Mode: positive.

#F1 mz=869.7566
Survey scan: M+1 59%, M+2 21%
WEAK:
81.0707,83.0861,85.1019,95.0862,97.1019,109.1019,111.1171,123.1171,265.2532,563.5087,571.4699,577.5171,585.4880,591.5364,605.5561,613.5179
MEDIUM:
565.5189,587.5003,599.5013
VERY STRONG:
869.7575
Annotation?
C54H102NaO6+; most likely C54H102O6 as [M+Na]+. No structure assigned. Confidence 0.91. tR 1001 s. Collision energy 25.
Annotated peaks: 81.0707 = C6H9+; 83.0861 = C6H11+; 85.1019 = C6H13+; 95.0862 = C7H11+; 97.1019 = C7H13+; 109.1019 = C8H13+; 111.1171 = C8H15+; 123.1171 = C9H15+; 265.2532 = C18H33O+; 565.5189 = C34H70NaO4+; 585.4880 = C36H66NaO4+; 613.5179 = C38H70NaO4+; 869.7575 = C54H102NaO6+ precursor

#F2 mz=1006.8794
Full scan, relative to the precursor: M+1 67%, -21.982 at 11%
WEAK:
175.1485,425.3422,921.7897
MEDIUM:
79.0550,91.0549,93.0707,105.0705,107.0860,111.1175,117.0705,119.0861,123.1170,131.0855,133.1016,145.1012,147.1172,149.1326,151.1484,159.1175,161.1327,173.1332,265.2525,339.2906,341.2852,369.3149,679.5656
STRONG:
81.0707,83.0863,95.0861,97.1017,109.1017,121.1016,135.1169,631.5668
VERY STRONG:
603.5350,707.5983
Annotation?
Lipid: TG 62:7 (C65H112O6, [M+NH4]+). Sum composition; the individual chains are not resolved. tR 1002 s. Collision energy 25.
Annotated peaks: 79.0550 = C6H7+; 81.0707 = C6H9+; 83.0863 = C6H11+; 91.0549 = C7H7+; 93.0707 = C7H9+; 95.0861 = C7H11+; 97.1017 = C7H13+; 105.0705 = C8H9+; 107.0860 = C8H11+; 109.1017 = C8H13+; 111.1175 = C8H15+; 117.0705 = C9H9+; 119.0861 = C9H11+; 121.1016 = C9H13+; 123.1170 = C9H15+; 131.0855 = C10H11+; 133.1016 = C10H13+; 135.1169 = C10H15+; 145.1012 = C11H13+; 147.1172 = C11H15+; 149.1326 = C11H17+; 151.1484 = C11H19+; 159.1175 = C12H15+; 161.1327 = C12H17+; 173.1332 = C13H17+; 175.1485 = C13H19+; 339.2906 = C21H39O3+; 341.2852 = C24H37O+; 425.3422 = C29H45O2+; 707.5983 = C47H79O4+

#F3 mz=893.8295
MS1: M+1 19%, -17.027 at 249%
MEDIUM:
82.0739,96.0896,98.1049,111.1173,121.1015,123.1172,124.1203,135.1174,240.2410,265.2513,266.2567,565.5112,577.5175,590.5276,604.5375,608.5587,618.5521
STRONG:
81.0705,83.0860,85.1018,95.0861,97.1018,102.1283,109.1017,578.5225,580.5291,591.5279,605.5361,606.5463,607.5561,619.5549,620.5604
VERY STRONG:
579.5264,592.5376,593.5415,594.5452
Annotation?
Ion formula C55H109N2O6+; adduct and structure open. This ion alone may not settle the call. Confidence 0.97. tR 1004 s. Collision energy 25.
Annotated peaks: 81.0705 = C6H9+; 83.0860 = C6H11+; 85.1018 = C6H13+; 95.0861 = C7H11+; 97.1018 = C7H13+; 102.1283 = C6H16N+; 109.1017 = C8H13+; 111.1173 = C8H15+; 121.1015 = C9H13+; 123.1172 = C9H15+; 135.1174 = C10H15+; 577.5175 = C32H69N2O6+; 619.5549 = C39H73NO4+•

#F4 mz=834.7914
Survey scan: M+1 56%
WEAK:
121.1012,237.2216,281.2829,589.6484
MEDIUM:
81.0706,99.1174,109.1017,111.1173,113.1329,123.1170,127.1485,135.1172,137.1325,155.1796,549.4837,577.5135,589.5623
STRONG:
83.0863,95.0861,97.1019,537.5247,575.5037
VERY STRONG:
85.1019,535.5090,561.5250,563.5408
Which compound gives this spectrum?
C53H104NO5+; most likely C53H100O5 as [M+NH4]+. No structure assigned. Class: Glycerolipids. Confidence 0.99. tR 1005 s. Collision energy 25.
Annotated peaks: 81.0706 = C6H9+; 83.0863 = C6H11+; 85.1019 = C6H13+; 95.0861 = C7H11+; 97.1019 = C7H13+; 99.1174 = C7H15+; 109.1017 = C8H13+; 111.1173 = C8H15+; 113.1329 = C8H17+; 121.1012 = C9H13+; 123.1170 = C9H15+; 127.1485 = C9H19+; 135.1172 = C10H15+; 137.1325 = C10H17+; 155.1796 = C11H23+; 237.2216 = C16H29O+; 561.5250 = C37H69O3+; 563.5408 = C37H71O3+

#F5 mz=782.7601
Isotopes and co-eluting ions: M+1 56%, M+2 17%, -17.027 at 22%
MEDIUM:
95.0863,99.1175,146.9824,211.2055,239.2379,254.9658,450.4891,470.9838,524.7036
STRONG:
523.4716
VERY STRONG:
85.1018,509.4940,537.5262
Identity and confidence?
Tentative: TG O-46:0 (C49H96O5, [M+NH4]+). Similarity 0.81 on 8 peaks. tR 1006 s. Collision energy 25.
Annotated peaks: 85.1018 = C6H13+; 95.0863 = C7H11+; 99.1175 = C7H15+; 239.2379 = C16H31O+; 509.4940 = C33H65O3+; 537.5262 = C35H69O3+

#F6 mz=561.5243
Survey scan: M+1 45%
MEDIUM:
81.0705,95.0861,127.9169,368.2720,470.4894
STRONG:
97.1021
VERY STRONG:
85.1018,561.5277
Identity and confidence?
Best ion formula, uncertain: C37H69O3+. Confidence 0.50. tR 1007 s. Collision energy 25.
Annotated peaks: 81.0705 = C6H9+; 85.1018 = C6H13+; 95.0861 = C7H11+; 97.1021 = C7H13+; 561.5277 = C37H69O3+ precursor

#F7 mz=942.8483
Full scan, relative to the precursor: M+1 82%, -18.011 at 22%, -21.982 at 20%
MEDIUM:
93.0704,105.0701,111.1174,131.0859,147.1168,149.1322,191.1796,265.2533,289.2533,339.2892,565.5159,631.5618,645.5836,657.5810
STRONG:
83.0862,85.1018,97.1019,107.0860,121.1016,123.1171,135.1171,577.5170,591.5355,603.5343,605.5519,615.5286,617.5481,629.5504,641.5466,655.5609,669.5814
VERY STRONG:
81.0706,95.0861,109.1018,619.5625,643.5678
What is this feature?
Lipid: TG 57:4 (C60H108O6, [M+NH4]+). Only the total of carbons and double bonds is known. tR 1008 s. Collision energy 25.
Annotated peaks: 81.0706 = C6H9+; 83.0862 = C6H11+; 85.1018 = C6H13+; 93.0704 = C7H9+; 95.0861 = C7H11+; 97.1019 = C7H13+; 105.0701 = C8H9+; 107.0860 = C8H11+; 109.1018 = C8H13+; 111.1174 = C8H15+; 121.1016 = C9H13+; 123.1171 = C9H15+; 131.0859 = C10H11+; 135.1171 = C10H15+; 147.1168 = C11H15+; 149.1322 = C11H17+; 191.1796 = C14H23+; 265.2533 = C18H33O+; 289.2533 = C20H33O+; 591.5355 = C38H71O4+; 605.5519 = C39H73O4+; 643.5678 = C42H75O4+; 645.5836 = C42H77O4+

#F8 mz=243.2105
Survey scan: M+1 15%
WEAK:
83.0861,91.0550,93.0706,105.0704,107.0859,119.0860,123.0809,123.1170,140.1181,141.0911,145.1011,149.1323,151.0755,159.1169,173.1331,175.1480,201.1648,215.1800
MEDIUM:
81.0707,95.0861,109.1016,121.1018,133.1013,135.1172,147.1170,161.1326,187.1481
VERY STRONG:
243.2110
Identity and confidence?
Ion formula C18H27+; adduct and structure open. Confidence 1.00. tR 1009 s. Collision energy 25.
Annotated peaks: 81.0707 = C6H9+; 83.0861 = C6H11+; 91.0550 = C7H7+; 93.0706 = C7H9+; 95.0861 = C7H11+; 105.0704 = C8H9+; 107.0859 = C8H11+; 109.1016 = C8H13+; 119.0860 = C9H11+; 121.1018 = C9H13+; 123.1170 = C9H15+; 133.1013 = C10H13+; 135.1172 = C10H15+; 145.1011 = C11H13+ (loss of C7H14); 147.1170 = C11H15+ (loss of C7H12); 149.1323 = C11H17+ (loss of C7H10); 159.1169 = C12H15+ (loss of C6H12); 161.1326 = C12H17+ (loss of C6H10); 173.1331 = C13H17+ (loss of C5H10); 175.1480 = C13H19+ (loss of C5H8); 187.1481 = C14H19+ (loss of C4H8); 201.1648 = C15H21+ (loss of C3H6); 215.1800 = C16H23+ (loss of C2H4); 243.2110 = C18H27+ precursor

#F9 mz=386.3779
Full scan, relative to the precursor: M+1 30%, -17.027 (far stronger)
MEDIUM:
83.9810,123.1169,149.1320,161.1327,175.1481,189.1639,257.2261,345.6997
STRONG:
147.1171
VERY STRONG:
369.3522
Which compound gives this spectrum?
Ion formula C27H48N+; adduct and structure open. Class: Steroids and steroid derivatives. Confidence 0.99. tR 1009 s. Collision energy 25.
Annotated peaks: 123.1169 = C9H15+; 147.1171 = C11H15+; 161.1327 = C12H17+; 175.1481 = C13H19+; 189.1639 = C14H21+; 369.3522 = C27H45+ (loss of NH3)

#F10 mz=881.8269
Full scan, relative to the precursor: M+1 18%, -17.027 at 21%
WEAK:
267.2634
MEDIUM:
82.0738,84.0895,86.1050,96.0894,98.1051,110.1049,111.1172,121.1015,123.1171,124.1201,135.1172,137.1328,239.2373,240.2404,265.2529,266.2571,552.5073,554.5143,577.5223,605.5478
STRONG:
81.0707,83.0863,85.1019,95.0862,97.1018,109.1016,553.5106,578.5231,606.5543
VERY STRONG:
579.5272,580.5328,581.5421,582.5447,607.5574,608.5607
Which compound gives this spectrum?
Ion formula C54H109N2O6+; adduct and structure open. This ion alone may not settle the call. Confidence 0.97. tR 1010 s. Collision energy 25.
Annotated peaks: 81.0707 = C6H9+; 83.0863 = C6H11+; 85.1019 = C6H13+; 95.0862 = C7H11+; 97.1018 = C7H13+; 109.1016 = C8H13+; 111.1172 = C8H15+; 121.1015 = C9H13+; 123.1171 = C9H15+; 135.1172 = C10H15+; 137.1328 = C10H17+; 239.2373 = C16H31O+; 265.2529 = C18H33O+; 580.5328 = C36H70NO4+; 605.5478 = C34H73N2O6+

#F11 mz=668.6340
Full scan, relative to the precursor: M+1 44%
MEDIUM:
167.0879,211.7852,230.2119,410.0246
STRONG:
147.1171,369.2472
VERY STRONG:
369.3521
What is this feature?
cholesteryl ester; CE 18:1; C45H78O2; [M+NH4]+. Double-bond position and branching are not determined. tR 1011 s. Collision energy 25.
Annotated peaks: 147.1171 = C11H15+; 230.2119 = C13H28NO2+; 369.3521 = C27H45+

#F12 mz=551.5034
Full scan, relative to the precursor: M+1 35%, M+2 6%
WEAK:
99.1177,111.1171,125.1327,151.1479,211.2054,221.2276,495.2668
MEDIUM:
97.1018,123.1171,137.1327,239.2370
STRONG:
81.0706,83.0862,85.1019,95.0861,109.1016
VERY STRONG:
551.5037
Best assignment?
Ion formula C35H67O4+; adduct and structure open. Confidence 1.00. tR 1012 s. Collision energy 25.
Annotated peaks: 81.0706 = C6H9+; 83.0862 = C6H11+; 85.1019 = C6H13+; 95.0861 = C7H11+; 97.1018 = C7H13+; 99.1177 = C7H15+; 109.1016 = C8H13+; 111.1171 = C8H15+; 123.1171 = C9H15+; 125.1327 = C9H17+; 137.1327 = C10H17+; 151.1479 = C11H19+; 221.2276 = C16H29+; 551.5037 = C35H67O4+ precursor

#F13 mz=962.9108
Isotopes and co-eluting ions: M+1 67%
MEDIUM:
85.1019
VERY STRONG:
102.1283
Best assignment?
Ion formula C61H120NO6+; adduct and structure open. Class: Glycerolipids. Confidence 0.99. tR 1012 s. Collision energy 25.
Annotated peaks: 85.1019 = C6H13+

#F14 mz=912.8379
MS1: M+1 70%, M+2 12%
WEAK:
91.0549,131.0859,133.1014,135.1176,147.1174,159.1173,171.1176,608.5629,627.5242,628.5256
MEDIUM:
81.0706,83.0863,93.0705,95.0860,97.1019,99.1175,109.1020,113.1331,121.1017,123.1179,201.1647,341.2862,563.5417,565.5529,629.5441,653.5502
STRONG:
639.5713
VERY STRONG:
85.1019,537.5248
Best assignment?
C59H110NO5+; most likely C59H106O5 as [M+NH4]+. No structure assigned. Confidence 0.92. tR 1013 s. Collision energy 25.
Annotated peaks: 81.0706 = C6H9+; 83.0863 = C6H11+; 85.1019 = C6H13+; 91.0549 = C7H7+; 93.0705 = C7H9+; 95.0860 = C7H11+; 97.1019 = C7H13+; 99.1175 = C7H15+; 109.1020 = C8H13+; 113.1331 = C8H17+; 121.1017 = C9H13+; 123.1179 = C9H15+; 131.0859 = C10H11+; 133.1014 = C10H13+; 135.1176 = C10H15+; 147.1174 = C11H15+; 159.1173 = C12H15+; 171.1176 = C13H15+; 201.1647 = C15H21+; 341.2862 = C24H37O+; 563.5417 = C37H71O3+; 608.5629 = C38H74NO4+

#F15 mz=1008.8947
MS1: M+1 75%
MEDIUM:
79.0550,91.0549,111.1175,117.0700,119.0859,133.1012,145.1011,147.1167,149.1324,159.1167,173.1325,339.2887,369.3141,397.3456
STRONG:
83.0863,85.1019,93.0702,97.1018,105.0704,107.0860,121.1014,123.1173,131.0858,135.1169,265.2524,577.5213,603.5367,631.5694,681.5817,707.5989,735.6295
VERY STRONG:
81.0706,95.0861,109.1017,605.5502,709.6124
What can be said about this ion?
[M+NH4]+ of TG 62:6, C65H114O6 (rule-based lipid annotation). Only the total of carbons and double bonds is known. tR 1015 s. Collision energy 25.
Annotated peaks: 79.0550 = C6H7+; 81.0706 = C6H9+; 83.0863 = C6H11+; 85.1019 = C6H13+; 91.0549 = C7H7+; 93.0702 = C7H9+; 95.0861 = C7H11+; 97.1018 = C7H13+; 105.0704 = C8H9+; 107.0860 = C8H11+; 109.1017 = C8H13+; 111.1175 = C8H15+; 117.0700 = C9H9+; 119.0859 = C9H11+; 121.1014 = C9H13+; 123.1173 = C9H15+; 131.0858 = C10H11+; 133.1012 = C10H13+; 135.1169 = C10H15+; 145.1011 = C11H13+; 147.1167 = C11H15+; 149.1324 = C11H17+; 159.1167 = C12H15+; 173.1325 = C13H17+; 577.5213 = C37H69O4+; 603.5367 = C39H71O4+; 631.5694 = C41H75O4+; 707.5989 = C47H79O4+

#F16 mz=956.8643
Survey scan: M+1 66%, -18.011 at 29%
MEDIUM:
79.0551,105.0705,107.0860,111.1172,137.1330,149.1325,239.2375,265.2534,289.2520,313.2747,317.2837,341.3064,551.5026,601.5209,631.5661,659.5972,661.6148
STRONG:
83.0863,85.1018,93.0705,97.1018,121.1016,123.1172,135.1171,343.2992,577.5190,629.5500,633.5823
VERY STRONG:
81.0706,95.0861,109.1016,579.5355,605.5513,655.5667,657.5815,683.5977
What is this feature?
triacylglycerol; TG 58:4; C61H110O6; [M+NH4]+. tR 1016 s. Collision energy 25.
Annotated peaks: 79.0551 = C6H7+; 81.0706 = C6H9+; 83.0863 = C6H11+; 85.1018 = C6H13+; 93.0705 = C7H9+; 95.0861 = C7H11+; 97.1018 = C7H13+; 105.0705 = C8H9+; 107.0860 = C8H11+; 109.1016 = C8H13+; 111.1172 = C8H15+; 121.1016 = C9H13+; 123.1172 = C9H15+; 135.1171 = C10H15+; 137.1330 = C10H17+; 149.1325 = C11H17+; 239.2375 = C16H31O+; 265.2534 = C18H33O+; 313.2747 = C19H37O3+; 341.3064 = C21H41O3+; 601.5209 = C39H69O4+; 605.5513 = C39H73O4+; 661.6148 = C43H81O4+

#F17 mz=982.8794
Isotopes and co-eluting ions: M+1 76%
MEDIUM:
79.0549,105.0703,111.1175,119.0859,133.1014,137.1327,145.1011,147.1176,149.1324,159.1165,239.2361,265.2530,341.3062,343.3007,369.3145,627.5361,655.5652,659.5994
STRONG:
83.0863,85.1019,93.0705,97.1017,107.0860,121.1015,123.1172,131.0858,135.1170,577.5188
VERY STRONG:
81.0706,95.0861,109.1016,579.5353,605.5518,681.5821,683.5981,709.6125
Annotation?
Level 3: TG 60:5 | C63H112O6 | [M+NH4]+. Sum composition; the individual chains are not resolved. tR 1017 s. Collision energy 25.
Annotated peaks: 79.0549 = C6H7+; 81.0706 = C6H9+; 83.0863 = C6H11+; 85.1019 = C6H13+; 93.0705 = C7H9+; 95.0861 = C7H11+; 97.1017 = C7H13+; 105.0703 = C8H9+; 107.0860 = C8H11+; 109.1016 = C8H13+; 111.1175 = C8H15+; 119.0859 = C9H11+; 121.1015 = C9H13+; 123.1172 = C9H15+; 131.0858 = C10H11+; 133.1014 = C10H13+; 135.1170 = C10H15+; 137.1327 = C10H17+; 145.1011 = C11H13+; 147.1176 = C11H15+; 149.1324 = C11H17+; 265.2530 = C18H33O+; 341.3062 = C21H41O3+; 343.3007 = C24H39O+; 605.5518 = C39H73O4+; 627.5361 = C41H71O4+; 659.5994 = C43H79O4+

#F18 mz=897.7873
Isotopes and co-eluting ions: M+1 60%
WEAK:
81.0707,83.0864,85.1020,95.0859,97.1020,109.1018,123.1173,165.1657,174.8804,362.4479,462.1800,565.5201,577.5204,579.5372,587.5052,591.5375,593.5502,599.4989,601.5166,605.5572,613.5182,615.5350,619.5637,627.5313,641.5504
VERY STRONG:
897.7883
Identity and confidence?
C56H106NaO6+; most likely C56H106O6 as [M+Na]+. No structure assigned. Class: Glycerolipids. Confidence 0.97. tR 1017 s. Collision energy 25.
Annotated peaks: 81.0707 = C6H9+; 83.0864 = C6H11+; 85.1020 = C6H13+; 95.0859 = C7H11+; 97.1020 = C7H13+; 109.1018 = C8H13+; 123.1173 = C9H15+; 579.5372 = C37H71O4+; 591.5375 = C38H71O4+; 593.5502 = C36H74NaO4+; 613.5182 = C38H70NaO4+; 615.5350 = C38H72NaO4+; 641.5504 = C40H74NaO4+; 897.7883 = C56H106NaO6+ precursor

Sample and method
Organism or sample type: Homo sapiens
Instrument: Thermo Q Exactive Orbitrap
Genotype: STBD1 knockdown (shSTBD1)
Material: renal cancer cells
Medium: DMEM with 10% fetal bovine serum
Strain: RCC4
Extract: methanol-chloroform lipid extraction
Method: positive ion mode
Data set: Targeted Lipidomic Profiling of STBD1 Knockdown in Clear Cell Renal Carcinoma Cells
